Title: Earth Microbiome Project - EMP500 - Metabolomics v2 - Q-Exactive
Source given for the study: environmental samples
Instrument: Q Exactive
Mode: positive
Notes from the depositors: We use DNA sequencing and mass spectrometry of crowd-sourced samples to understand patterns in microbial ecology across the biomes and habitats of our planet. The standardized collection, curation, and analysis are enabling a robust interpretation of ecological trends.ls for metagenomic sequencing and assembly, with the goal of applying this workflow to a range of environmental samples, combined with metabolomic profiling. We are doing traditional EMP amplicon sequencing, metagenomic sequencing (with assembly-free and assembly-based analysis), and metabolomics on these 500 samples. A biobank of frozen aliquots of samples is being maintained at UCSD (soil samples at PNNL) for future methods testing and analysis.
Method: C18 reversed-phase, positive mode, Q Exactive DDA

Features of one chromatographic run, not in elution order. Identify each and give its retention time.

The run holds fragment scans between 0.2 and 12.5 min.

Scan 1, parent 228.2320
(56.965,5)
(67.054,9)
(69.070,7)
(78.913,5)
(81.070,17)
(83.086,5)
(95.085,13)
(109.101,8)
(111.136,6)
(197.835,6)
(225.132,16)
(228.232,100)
Ion formula C14H30NO+; adduct and structure open. Retention 5.4 min.
Assigned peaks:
  67.054: C5H7+
  69.070: C5H9+
  81.070: C6H9+
  83.086: C6H11+
  95.085: C7H11+
  109.101: C8H13+
  228.232: C14H30NO+ (precursor)

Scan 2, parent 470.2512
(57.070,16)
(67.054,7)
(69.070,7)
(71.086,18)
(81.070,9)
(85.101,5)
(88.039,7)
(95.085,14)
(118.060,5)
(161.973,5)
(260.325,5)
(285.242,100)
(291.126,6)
Ion formula C20H41NO9P+; adduct and structure open. Likely class: Glycerophospholipids. Retention 5.4 min.
Assigned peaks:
  57.070: C4H9+
  67.054: C5H7+
  69.070: C5H9+
  71.086: C5H11+
  81.070: C6H9+
  85.101: C6H13+
  88.039: C3H6NO2+
  95.085: C7H11+
  285.242: C17H33O3+

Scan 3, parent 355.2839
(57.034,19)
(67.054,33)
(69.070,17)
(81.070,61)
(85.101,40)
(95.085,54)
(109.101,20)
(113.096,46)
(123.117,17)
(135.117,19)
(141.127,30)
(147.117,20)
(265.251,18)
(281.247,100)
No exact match. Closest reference: MG 16:1 ([M+H-H2O]+ 311.2581), shifted by +44.0262 (+C2H4O). 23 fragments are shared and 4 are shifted. Ion formula C21H39O4+. The formula is firmer than the structure. Retention 5.6 min.
Assigned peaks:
  57.034: C3H5O+
  67.054: C5H7+
  69.070: C5H9+
  81.070: C6H9+
  85.101: C6H13+
  95.085: C7H11+
  109.101: C8H13+
  113.096: C7H13O+
  123.117: C9H15+
  135.117: C10H15+
  141.127: C9H17O+
  281.247: C18H33O2+ (C3H6O2 lost)

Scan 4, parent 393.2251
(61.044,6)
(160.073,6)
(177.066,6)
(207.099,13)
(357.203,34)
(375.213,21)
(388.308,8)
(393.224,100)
Ion C20H34NaO6+, likely [M+Na]+ of C20H34O6; structure open. Likely class: Fatty Acyls. Retention 4.2 min.
Assigned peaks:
  207.099: C10H16NaO3+
  375.213: C20H32NaO5+ (H2O lost)
  393.224: C20H34NaO6+ (precursor)

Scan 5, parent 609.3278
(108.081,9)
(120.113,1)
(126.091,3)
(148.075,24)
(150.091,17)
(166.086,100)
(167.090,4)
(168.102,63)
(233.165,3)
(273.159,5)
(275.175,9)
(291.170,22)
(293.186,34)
Ion formula C33H45N4O7+; adduct and structure open. Likely class: Tetrapyrroles and derivatives. Retention 4.5 min.
Assigned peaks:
  108.081: C7H10N+
  148.075: C9H10NO+
  150.091: C9H12NO+
  166.086: C9H12NO2+
  168.102: C9H14NO2+
  273.159: C16H21N2O2+
  275.175: C16H23N2O2+
  291.170: C16H23N2O3+
  293.186: C16H25N2O3+

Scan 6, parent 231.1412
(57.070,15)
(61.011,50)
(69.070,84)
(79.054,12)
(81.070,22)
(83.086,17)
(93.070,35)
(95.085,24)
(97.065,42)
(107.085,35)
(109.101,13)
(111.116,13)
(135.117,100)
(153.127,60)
Ion formula C12H23O2S+; adduct and structure open. Retention 4.1 min.
Assigned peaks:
  57.070: C4H9+
  61.011: C2H5S+
  69.070: C5H9+
  79.054: C6H7+
  81.070: C6H9+
  83.086: C6H11+
  93.070: C7H9+
  95.085: C7H11+
  97.065: C6H9O+
  107.085: C8H11+
  109.101: C8H13+
  111.116: C8H15+
  135.117: C10H15+ (C2H8O2S lost)
  153.127: C10H17O+ (C2H6OS lost)

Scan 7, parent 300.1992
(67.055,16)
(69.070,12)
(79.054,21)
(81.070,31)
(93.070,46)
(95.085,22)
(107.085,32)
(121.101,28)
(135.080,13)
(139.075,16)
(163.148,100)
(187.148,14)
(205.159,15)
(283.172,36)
Ion formula C16H30NO2S+; adduct and structure open. Retention 4.9 min.
Assigned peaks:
  67.055: C5H7+
  69.070: C5H9+
  79.054: C6H7+
  81.070: C6H9+
  93.070: C7H9+
  95.085: C7H11+
  107.085: C8H11+
  121.101: C9H13+
  135.080: C9H11O+
  139.075: C8H11O2+
  163.148: C12H19+
  187.148: C14H19+
  205.159: C14H21O+ (C2H9NOS lost)
  283.172: C16H27O2S+ (NH3 lost)

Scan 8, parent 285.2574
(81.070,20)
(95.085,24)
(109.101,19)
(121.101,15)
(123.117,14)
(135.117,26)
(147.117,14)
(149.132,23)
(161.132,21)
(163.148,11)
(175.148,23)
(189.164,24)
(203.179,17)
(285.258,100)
Ion formula C21H33+; adduct and structure open. Likely class: Steroids and steroid derivatives. Retention 5.8 min.
Assigned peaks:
  81.070: C6H9+
  95.085: C7H11+
  109.101: C8H13+
  121.101: C9H13+
  123.117: C9H15+
  135.117: C10H15+
  147.117: C11H15+
  149.132: C11H17+
  161.132: C12H17+
  163.148: C12H19+
  175.148: C13H19+
  189.164: C14H21+ (C7H12 lost)
  203.179: C15H23+ (C6H10 lost)
  285.258: C21H33+ (precursor)
Candidates, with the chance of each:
  pregnanediol, CC(O)C1CCC2C3CCC4CC(O)CCC4(C)C3CCC12C as [M+H-2H2O]+ (0.46)
  5alpha-pregnene-3beta-ol, C=CC1CCC2C3CCC4CC(O)CCC4(C)C3CCC12C as [M+H-H2O]+ (0.04)
  not listed (0.50)

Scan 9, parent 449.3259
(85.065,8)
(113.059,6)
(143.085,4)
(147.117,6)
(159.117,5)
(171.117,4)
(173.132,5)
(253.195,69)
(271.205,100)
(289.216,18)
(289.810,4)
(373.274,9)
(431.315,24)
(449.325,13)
Ion formula C27H45O5+; adduct and structure open. Likely class: Steroids and steroid derivatives. Retention 4.7 min.
Assigned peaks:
  85.065: C5H9O+
  113.059: C6H9O2+
  143.085: C11H11+
  147.117: C11H15+
  159.117: C12H15+
  171.117: C13H15+
  173.132: C13H17+
  271.205: C19H27O+
  289.216: C19H29O2+
  373.274: C24H37O3+ (C3H8O2 lost)
  431.315: C27H43O4+ (H2O lost)
  449.325: C27H45O5+ (precursor)

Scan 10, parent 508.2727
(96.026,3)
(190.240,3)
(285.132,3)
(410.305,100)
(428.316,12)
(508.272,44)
Ion formula C27H42NO6S+; adduct and structure open. Likely class: Steroids and steroid derivatives. Retention 4.0 min.
Assigned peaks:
  410.305: C27H40NO2+ (H2O4S lost)
  428.316: C27H42NO3+ (SO3 lost)
  508.272: C27H42NO6S+ (precursor)

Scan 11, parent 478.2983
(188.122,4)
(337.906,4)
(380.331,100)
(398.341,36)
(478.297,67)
Ion formula C27H44NO4S+; adduct and structure open. Likely class: Steroids and steroid derivatives. Retention 4.2 min.
Assigned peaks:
  380.331: C27H42N+ (H2O4S lost)
  398.341: C27H44NO+ (SO3 lost)
  478.297: C27H44NO4S+ (precursor)

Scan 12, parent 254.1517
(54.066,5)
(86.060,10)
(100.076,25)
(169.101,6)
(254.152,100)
Ion C15H21NNaO+, likely [M+Na]+ of C15H21NO; structure open. Likely class: Benzene and substituted derivatives. This ion alone may not settle the call. Retention 5.2 min.
Assigned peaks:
  86.060: C4H8NO+
  100.076: C5H10NO+
  169.101: C13H13+ (C2H8NNaO lost)
  254.152: C15H21NNaO+ (precursor)

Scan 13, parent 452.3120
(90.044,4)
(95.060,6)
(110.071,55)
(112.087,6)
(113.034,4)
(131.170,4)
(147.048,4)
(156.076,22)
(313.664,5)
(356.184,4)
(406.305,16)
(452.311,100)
Ion C24H42N3O5+, likely [M+H]+ of C24H41N3O5; structure open. Likely class: Carboxylic acids and derivatives. Retention 4.1 min.
Assigned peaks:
  95.060: C5H7N2+
  110.071: C5H8N3+
  112.087: C5H10N3+
  113.034: C4H5N2O2+
  156.076: C6H10N3O2+
  406.305: C23H40N3O3+ (CH2O2 lost)
  452.311: C24H42N3O5+ (precursor)
Candidates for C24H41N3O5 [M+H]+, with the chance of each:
  O=C(O)CCCCCCCCCCCCCCCCC(=O)NC(Cc1cnc[nH]1)C(=O)O (in silico) (0.12)
  O=C(CCCCCCCC1OC1CCCCCCCCO)NC(Cc1cnc[nH]1)C(=O)O (in silico) (0.04)
  not listed (0.84)

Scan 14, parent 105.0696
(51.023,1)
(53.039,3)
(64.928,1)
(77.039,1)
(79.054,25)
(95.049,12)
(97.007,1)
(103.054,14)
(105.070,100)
Ion formula C8H9+; adduct and structure open. Retention 5.8 min.
Assigned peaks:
  53.039: C4H5+ (C4H4 lost)
  77.039: C6H5+ (C2H4 lost)
  79.054: C6H7+ (C2H2 lost)
  105.070: C8H9+ (precursor)

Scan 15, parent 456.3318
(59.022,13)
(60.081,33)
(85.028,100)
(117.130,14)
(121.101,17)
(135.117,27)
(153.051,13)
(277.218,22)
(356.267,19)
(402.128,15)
[M+H]+ of CAR 18:2;O2, C25H45NO6 (rule-based lipid annotation). Only the carbons, unsaturation and extra oxygens of the chain are known. Retention 5.3 min.
Assigned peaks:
  60.081: C3H10N+
  85.028: C4H5O2+
  121.101: C9H13+
  135.117: C10H15+

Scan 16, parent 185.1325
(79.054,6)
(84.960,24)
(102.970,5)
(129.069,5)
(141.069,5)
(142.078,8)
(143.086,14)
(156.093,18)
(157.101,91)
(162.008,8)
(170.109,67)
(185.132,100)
Ion formula C14H17+; adduct and structure open. Retention 3.7 min.
Assigned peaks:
  79.054: C6H7+
  129.069: C10H9+ (C4H8 lost)
  141.069: C11H9+ (C3H8 lost)
  143.086: C11H11+ (C3H6 lost)
  156.093: C12H12+•
  157.101: C12H13+ (C2H4 lost)
  170.109: C13H14+•
  185.132: C14H17+ (precursor)

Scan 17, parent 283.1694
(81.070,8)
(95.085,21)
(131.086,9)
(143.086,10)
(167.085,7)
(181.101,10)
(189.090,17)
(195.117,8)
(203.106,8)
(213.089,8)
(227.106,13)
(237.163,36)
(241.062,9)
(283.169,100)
Ion formula probably C19H23O2+. Retention 4.0 min.
Assigned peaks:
  81.070: C6H9+
  95.085: C7H11+
  131.086: C10H11+
  143.086: C11H11+
  167.085: C13H11+
  181.101: C14H13+
  189.090: C12H13O2+ (C7H10 lost)
  195.117: C15H15+ (C4H8O2 lost)
  203.106: C13H15O2+ (C6H8 lost)
  227.106: C15H15O2+ (C4H8 lost)
  237.163: C18H21+ (CH2O2 lost)
  283.169: C19H23O2+ (precursor)
